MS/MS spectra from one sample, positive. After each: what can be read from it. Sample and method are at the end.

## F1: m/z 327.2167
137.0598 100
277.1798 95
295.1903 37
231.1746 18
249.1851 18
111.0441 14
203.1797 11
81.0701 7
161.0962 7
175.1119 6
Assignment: Ion C18H31O5+, likely [M+H]+ of C18H30O5; structure open. Elutes at 601 s.
Candidates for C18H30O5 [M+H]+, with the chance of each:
- 11-(2-methoxy-3,4-dimethyl-5-oxofuran-2-yl)undecanoic acid, COC1(CCCCCCCCCCC(=O)O)OC(=O)C(C)=C1C (0.41)
- COC(=O)CCCCCCCCCCC1(O)OC(=O)C(C)=C1C (0.11)
- none of these (0.48)

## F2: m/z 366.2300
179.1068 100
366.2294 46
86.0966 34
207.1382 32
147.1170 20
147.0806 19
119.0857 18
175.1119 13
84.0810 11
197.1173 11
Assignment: Ion formula C20H32NO5+; adduct and structure open. Elutes at 600 s.

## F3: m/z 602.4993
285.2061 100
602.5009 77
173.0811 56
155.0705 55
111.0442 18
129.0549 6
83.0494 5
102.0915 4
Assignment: Level 4: C34H68NO7+. Elutes at 598 s.

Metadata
Source given for the study: environmental samples
Mass spectrometer: Q Exactive
Sample: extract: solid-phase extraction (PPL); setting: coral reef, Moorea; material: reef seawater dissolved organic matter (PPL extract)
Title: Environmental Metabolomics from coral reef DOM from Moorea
